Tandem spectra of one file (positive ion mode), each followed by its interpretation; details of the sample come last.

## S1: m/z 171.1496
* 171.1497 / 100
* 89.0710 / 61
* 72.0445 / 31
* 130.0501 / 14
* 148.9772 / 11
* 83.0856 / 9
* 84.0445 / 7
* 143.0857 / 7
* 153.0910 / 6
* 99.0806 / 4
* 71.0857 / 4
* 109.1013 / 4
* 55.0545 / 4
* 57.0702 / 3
Ion C9H19N2O+, likely [M+H]+ of C9H18N2O; structure open. It comes off at 6.7 min.
Ranked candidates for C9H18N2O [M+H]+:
  3-Cyclohexyl-1,1-dimethylurea, CN(C)C(=O)NC1CCCCC1 (0.14)
  something else (0.86)
Peak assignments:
  55.0545 C4H7+
  57.0702 C4H9+
  71.0857 C5H11+
  72.0445 C3H6NO+ (C6H13N lost)
  83.0856 C6H11+ (C3H8N2O lost)
  84.0445 C4H6NO+ (C5H13N lost)
  89.0710 C3H9N2O+ (C6H10 lost)
  99.0806 C6H11O+ (C3H8N2 lost)
  109.1013 C8H13+ (CH6N2O lost)
  171.1497 C9H19N2O+ precursor

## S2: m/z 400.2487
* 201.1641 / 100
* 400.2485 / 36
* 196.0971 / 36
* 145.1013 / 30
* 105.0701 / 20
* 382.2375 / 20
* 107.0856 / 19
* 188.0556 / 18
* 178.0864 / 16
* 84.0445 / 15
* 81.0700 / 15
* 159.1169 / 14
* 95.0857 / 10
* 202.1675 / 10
Level 3: C24H33NO4 | [M+H]+ | Altersetin or isomer | CC=CC=CC1C=CC2CC(C)CCC2C1(C)C(O)=C1C(=O)C(C(C)O)N=C1O The isomer CC=CC=CC1C=CC2CC(C)CCC2C1(C)C(=O)c1c(O)[nH]c(C(C)O)c1O fits about as well. It comes off at 6.7 min.
Peak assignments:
  81.0700 C6H9+
  84.0445 C4H6NO+
  95.0857 C7H11+
  105.0701 C8H9+
  107.0856 C8H11+
  145.1013 C11H13+
  159.1169 C12H15+
  178.0864 C10H12NO2+
  196.0971 C10H14NO3+
  201.1641 C15H21+
  382.2375 C24H32NO3+ (H2O lost)
  400.2485 C24H34NO4+ precursor

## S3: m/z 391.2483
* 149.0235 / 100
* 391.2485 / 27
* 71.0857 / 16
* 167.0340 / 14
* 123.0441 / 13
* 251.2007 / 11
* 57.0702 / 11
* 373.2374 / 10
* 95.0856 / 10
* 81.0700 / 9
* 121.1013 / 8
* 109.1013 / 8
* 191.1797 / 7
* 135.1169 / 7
Ion formula C23H35O5+; adduct and structure open. It comes off at 6.7 min.
Peak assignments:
  57.0702 C4H9+
  71.0857 C5H11+
  81.0700 C6H9+
  95.0856 C7H11+
  109.1013 C8H13+
  121.1013 C9H13+
  123.0441 C7H7O2+
  135.1169 C10H15+
  149.0235 C8H5O3+
  167.0340 C8H7O4+
  191.1797 C14H23+
  251.2007 C16H27O2+
  373.2374 C23H33O4+ (H2O lost)
  391.2485 C23H35O5+ precursor

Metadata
Species: Alternaria
Instrument: Q Exactive
Extract: ethyl acetate
Time: 3 weeks
Method: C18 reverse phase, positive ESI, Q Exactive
Material: fungal culture extract
Dataset: Chemical and Genetic Fungal Diversity
Accession: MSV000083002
